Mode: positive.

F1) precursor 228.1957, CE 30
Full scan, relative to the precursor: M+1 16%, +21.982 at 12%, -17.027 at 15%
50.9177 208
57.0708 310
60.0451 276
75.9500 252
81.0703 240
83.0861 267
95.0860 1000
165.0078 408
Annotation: Ion formula C13H26NO2+; adduct and structure open. It comes off at 9.6 min.
Annotated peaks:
  m/z 57.0708 C4H9+
  m/z 60.0451 C2H6NO+
  m/z 81.0703 C6H9+
  m/z 83.0861 C6H11+
  m/z 95.0860 C7H11+

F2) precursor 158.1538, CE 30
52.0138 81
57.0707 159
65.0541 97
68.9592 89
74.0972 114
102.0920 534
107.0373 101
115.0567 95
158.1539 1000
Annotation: Ion formula C9H20NO+; adduct and structure open. It comes off at 9.3 min.
Annotated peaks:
  m/z 57.0707 C4H9+
  m/z 74.0972 C4H12N+
  m/z 102.0920 C5H12NO+
  m/z 158.1539 precursor
Chance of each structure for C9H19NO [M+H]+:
  N,N-dibutylformamide, CCCCN(C=O)CCCC (11%)
  something else (89%)

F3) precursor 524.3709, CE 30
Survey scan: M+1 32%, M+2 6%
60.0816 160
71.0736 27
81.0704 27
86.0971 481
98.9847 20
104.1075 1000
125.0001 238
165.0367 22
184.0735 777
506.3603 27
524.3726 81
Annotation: Lipid: LPC 18:0 (C26H54NO7P, [M+H]+). It comes off at 9.2 min.
Annotated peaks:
  m/z 60.0816 C3H10N+
  m/z 86.0971 C5H12N+
  m/z 104.1075 C5H14NO+
  m/z 125.0001 C2H6O4P+
  m/z 184.0735 C5H15NO4P+
  m/z 524.3726 precursor

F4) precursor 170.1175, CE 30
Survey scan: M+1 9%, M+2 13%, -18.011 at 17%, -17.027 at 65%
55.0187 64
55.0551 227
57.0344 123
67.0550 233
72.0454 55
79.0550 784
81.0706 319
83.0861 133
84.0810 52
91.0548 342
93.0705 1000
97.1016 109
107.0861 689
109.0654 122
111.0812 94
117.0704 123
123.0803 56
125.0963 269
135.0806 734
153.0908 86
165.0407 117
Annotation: Ion formula C9H16NO2+; adduct and structure open. It comes off at 9.0 min.
Annotated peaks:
  m/z 55.0187 C3H3O+
  m/z 55.0551 C4H7+
  m/z 57.0344 C3H5O+
  m/z 67.0550 C5H7+
  m/z 72.0454 C3H6NO+
  m/z 79.0550 C6H7+
  m/z 81.0706 C6H9+
  m/z 83.0861 C6H11+
  m/z 84.0810 C5H10N+
  m/z 91.0548 C7H7+
  m/z 93.0705 C7H9+
  m/z 97.1016 C7H13+
  m/z 107.0861 C8H11+
  m/z 109.0654 C7H9O+
  m/z 111.0812 C7H11O+
  m/z 117.0704 C9H9+
  m/z 123.0803 C8H11O+
  m/z 125.0963 C8H13O+
  m/z 135.0806 C9H11O+
  m/z 153.0908 C9H13O2+

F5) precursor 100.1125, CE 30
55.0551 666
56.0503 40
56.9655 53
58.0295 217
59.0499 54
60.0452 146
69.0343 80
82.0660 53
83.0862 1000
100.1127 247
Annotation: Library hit: Cyclohexylamine; C6H13N; [M+H]+; NC1CCCCC1. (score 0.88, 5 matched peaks). It comes off at 9.0 min.
Annotated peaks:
  m/z 55.0551 C4H7+
  m/z 83.0862 C6H11+
  m/z 100.1127 precursor

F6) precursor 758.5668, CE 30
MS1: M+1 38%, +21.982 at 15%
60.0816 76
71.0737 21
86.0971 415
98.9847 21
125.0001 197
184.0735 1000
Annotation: Level 3: PC 34:2 | C42H80NO8P | [M+H]+. It comes off at 8.8 min.
Annotated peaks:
  m/z 60.0816 C3H10N+
  m/z 86.0971 C5H12N+
  m/z 125.0001 C2H6O4P+
  m/z 184.0735 C5H15NO4P+

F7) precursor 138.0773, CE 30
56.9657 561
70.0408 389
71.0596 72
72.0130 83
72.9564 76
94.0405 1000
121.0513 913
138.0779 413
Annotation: Ion formula C5H8N5+; adduct and structure open. It comes off at 9.2 min.
Annotated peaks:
  m/z 94.0405 C4H4N3+
  m/z 121.0513 C5H5N4+
  m/z 138.0779 precursor

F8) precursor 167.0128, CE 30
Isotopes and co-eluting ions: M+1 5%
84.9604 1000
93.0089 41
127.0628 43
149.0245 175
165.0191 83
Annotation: Unassigned. It comes off at 9.5 min.

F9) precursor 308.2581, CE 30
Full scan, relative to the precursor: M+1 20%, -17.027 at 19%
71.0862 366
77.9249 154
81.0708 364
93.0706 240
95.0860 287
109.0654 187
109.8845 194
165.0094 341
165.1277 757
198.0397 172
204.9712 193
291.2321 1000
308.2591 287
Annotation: Ion formula C19H34NO2+; adduct and structure open. It comes off at 9.4 min.
Annotated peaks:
  m/z 71.0862 C5H11+
  m/z 81.0708 C6H9+
  m/z 93.0706 C7H9+
  m/z 95.0860 C7H11+
  m/z 109.0654 C7H9O+
  m/z 165.1277 C11H17O+
  m/z 291.2321 C19H31O2+
  m/z 308.2591 precursor

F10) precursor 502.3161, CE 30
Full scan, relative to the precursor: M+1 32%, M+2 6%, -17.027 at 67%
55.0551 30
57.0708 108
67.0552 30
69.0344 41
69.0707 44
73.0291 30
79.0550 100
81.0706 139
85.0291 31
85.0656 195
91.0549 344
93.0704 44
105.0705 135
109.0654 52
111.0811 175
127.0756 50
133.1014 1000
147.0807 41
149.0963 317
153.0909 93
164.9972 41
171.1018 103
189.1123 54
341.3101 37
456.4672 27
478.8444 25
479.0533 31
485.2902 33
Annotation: [M+NH4]+ of C29H40O6; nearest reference CCCc1ccc(C2OC(C(O)CO)C3OC(c4ccc(CCC)cc4)OC(CCC)C3O2)cc1, or a close isomer. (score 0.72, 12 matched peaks). It comes off at 9.6 min.
Annotated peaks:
  m/z 79.0550 C6H7+
  m/z 85.0656 C5H9O+
  m/z 91.0549 C7H7+
  m/z 105.0705 C8H9+
  m/z 109.0654 C7H9O+
  m/z 133.1014 C10H13+
  m/z 147.0807 C10H11O+
  m/z 149.0963 C10H13O+
  m/z 153.0909 C9H13O2+
  m/z 171.1018 C9H15O3+
  m/z 189.1123 C9H17O4+
  m/z 485.2902 C29H41O6+

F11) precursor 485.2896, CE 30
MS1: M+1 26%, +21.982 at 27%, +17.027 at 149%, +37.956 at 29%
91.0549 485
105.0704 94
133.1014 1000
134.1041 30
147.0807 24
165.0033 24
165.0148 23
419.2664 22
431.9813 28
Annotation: [M+H]+ of C29H40O6; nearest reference CCCc1ccc(C2OC(C(O)CO)C3OC(c4ccc(CCC)cc4)OC(CCC)C3O2)cc1, or a close isomer. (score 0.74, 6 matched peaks). It comes off at 9.6 min.
Annotated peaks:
  m/z 91.0549 C7H7+
  m/z 105.0704 C8H9+
  m/z 133.1014 C10H13+
  m/z 147.0807 C10H11O+

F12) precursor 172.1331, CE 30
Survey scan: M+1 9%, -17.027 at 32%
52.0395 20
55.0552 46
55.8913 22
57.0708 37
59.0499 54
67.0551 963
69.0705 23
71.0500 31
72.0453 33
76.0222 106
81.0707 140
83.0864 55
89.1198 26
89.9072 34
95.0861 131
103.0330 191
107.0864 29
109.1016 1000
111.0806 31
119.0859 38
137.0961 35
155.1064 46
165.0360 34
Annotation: Ion formula C9H18NO2+; adduct and structure open. It comes off at 9.0 min.
Annotated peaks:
  m/z 55.0552 C4H7+
  m/z 59.0499 C3H7O+
  m/z 67.0551 C5H7+
  m/z 81.0707 C6H9+
  m/z 83.0864 C6H11+
  m/z 95.0861 C7H11+
  m/z 109.1016 C8H13+
  m/z 155.1064 C9H15O2+

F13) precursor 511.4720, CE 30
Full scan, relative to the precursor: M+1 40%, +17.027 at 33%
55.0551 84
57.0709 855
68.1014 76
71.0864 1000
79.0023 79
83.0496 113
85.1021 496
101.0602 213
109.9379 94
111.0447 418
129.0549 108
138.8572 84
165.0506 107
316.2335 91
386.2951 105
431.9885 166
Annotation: Ion formula C32H63O4+; adduct and structure open. It comes off at 8.8 min.
Annotated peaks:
  m/z 55.0551 C4H7+
  m/z 57.0709 C4H9+
  m/z 71.0864 C5H11+
  m/z 79.0023 CH3O4+
  m/z 83.0496 C5H7O+
  m/z 85.1021 C6H13+
  m/z 101.0602 C5H9O2+
  m/z 111.0447 C6H7O2+
  m/z 129.0549 C6H9O3+

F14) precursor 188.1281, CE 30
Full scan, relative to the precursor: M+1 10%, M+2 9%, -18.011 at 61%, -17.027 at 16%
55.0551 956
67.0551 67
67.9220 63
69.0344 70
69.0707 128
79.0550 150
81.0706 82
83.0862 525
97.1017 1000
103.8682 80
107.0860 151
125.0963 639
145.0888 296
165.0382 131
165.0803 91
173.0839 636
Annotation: Ion formula C9H18NO3+; adduct and structure open. It comes off at 9.2 min.
Annotated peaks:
  m/z 55.0551 C4H7+
  m/z 67.0551 C5H7+
  m/z 69.0344 C4H5O+
  m/z 69.0707 C5H9+
  m/z 79.0550 C6H7+
  m/z 81.0706 C6H9+
  m/z 83.0862 C6H11+
  m/z 97.1017 C7H13+
  m/z 107.0860 C8H11+
  m/z 125.0963 C8H13O+

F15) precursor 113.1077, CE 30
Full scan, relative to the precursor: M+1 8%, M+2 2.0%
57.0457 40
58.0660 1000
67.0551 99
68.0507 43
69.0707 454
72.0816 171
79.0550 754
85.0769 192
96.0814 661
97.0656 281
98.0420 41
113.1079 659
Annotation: C6H13N2+; most likely C6H12N2 as [M+H]+. No structure assigned. It comes off at 9.6 min.
Annotated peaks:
  m/z 58.0660 C3H8N+
  m/z 67.0551 C5H7+
  m/z 68.0507 C4H6N+
  m/z 69.0707 C5H9+
  m/z 72.0816 C4H10N+
  m/z 85.0769 C4H9N2+
  m/z 96.0814 C6H10N+
  m/z 113.1079 precursor

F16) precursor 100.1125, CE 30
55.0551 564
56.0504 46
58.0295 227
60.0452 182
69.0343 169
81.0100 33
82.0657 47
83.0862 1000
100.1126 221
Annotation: C6H13N, seen as [M+H]+. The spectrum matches Cyclohexylamine, NC1CCCCC1 (MSI level 2). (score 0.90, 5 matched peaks). It comes off at 9.4 min.
Annotated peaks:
  m/z 55.0551 C4H7+
  m/z 83.0862 C6H11+
  m/z 100.1126 precursor

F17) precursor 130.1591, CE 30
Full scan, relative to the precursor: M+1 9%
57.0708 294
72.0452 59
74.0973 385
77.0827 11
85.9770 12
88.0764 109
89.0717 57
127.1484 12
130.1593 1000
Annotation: Ion formula C8H20N+; adduct and structure open. It comes off at 9.6 min.
Annotated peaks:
  m/z 57.0708 C4H9+
  m/z 74.0973 C4H12N+
  m/z 130.1593 precursor

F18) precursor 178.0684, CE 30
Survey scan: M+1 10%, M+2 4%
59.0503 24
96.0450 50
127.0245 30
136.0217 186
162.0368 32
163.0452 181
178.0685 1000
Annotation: C10H12NS+; most likely C10H11NS as [M+H]+. No structure assigned. It comes off at 9.0 min.
Annotated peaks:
  m/z 136.0217 C7H6NS+
  m/z 163.0452 C9H9NS+•
  m/z 178.0685 precursor
Chance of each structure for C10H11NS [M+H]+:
  2-propan-2-yl-1,3-benzothiazole, CC(C)c1nc2ccccc2s1 (7%)
  2-propan-2-ylthieno[2,3-b]pyridine, CC(C)c1cc2cccnc2s1 (4%)
  something else (89%)

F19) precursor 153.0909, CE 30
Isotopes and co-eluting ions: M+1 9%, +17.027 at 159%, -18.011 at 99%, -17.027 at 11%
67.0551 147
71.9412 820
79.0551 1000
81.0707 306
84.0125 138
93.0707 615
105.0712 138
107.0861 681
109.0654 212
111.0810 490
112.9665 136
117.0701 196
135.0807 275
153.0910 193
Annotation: Ion formula C9H13O2+; adduct and structure open. It comes off at 9.1 min.
Annotated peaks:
  m/z 67.0551 C5H7+
  m/z 79.0551 C6H7+
  m/z 81.0707 C6H9+
  m/z 93.0707 C7H9+
  m/z 105.0712 C8H9+
  m/z 107.0861 C8H11+
  m/z 109.0654 C7H9O+
  m/z 111.0810 C7H11O+
  m/z 117.0701 C9H9+
  m/z 135.0807 C9H11O+
  m/z 153.0910 precursor

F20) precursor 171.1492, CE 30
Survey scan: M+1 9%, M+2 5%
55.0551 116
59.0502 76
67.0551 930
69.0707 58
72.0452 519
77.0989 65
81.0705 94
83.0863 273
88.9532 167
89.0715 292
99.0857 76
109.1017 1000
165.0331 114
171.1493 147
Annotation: C9H19N2O+; most likely C9H18N2O as [M+H]+. No structure assigned. It comes off at 9.1 min.
Annotated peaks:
  m/z 55.0551 C4H7+
  m/z 59.0502 C3H7O+
  m/z 67.0551 C5H7+
  m/z 69.0707 C5H9+
  m/z 72.0452 C3H6NO+
  m/z 81.0705 C6H9+
  m/z 83.0863 C6H11+
  m/z 89.0715 C3H9N2O+
  m/z 109.1017 C8H13+
  m/z 171.1493 precursor

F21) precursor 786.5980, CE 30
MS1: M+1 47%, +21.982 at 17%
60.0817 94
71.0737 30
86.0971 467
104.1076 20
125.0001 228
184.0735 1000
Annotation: Fragments are those of a phosphatidylcholine. Mass fits PC 36:2, C44H84NO8P, as [M+H]+. Sum composition; the individual chains are not resolved. It comes off at 8.8 min.
Annotated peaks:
  m/z 60.0817 C3H10N+
  m/z 86.0971 C5H12N+
  m/z 125.0001 C2H6O4P+
  m/z 184.0735 C5H15NO4P+

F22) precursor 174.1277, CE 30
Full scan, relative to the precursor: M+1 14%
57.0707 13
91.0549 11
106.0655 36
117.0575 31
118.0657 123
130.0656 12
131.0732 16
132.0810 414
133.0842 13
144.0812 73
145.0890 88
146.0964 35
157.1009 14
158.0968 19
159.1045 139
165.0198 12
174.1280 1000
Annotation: Neutral formula C12H15N ([M+H]+); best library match 2,2,4-Trimethyl-1,2-dihydroquinoline, SMILES CC1=CC(C)(C)Nc2ccccc21. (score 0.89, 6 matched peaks). It comes off at 9.4 min.
Annotated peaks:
  m/z 118.0657 C8H8N+
  m/z 132.0810 C9H10N+
  m/z 144.0812 C10H10N+
  m/z 145.0890 C10H11N+•
  m/z 158.0968 C11H12N+
  m/z 159.1045 C11H13N+•
  m/z 174.1280 precursor

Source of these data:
Organism: Homo sapiens
MS platform: Thermo Q Exactive Orbitrap
Run details: material: cultured cells; time: 24 h; method: positive mode, reversed phase; treatment: normoxia (control); strain: 5637 bladder cancer cell line; chromatography: Reversed phase; Acquity UPLC HSS T3 (150 x 2.1mm,1.8um)
Project: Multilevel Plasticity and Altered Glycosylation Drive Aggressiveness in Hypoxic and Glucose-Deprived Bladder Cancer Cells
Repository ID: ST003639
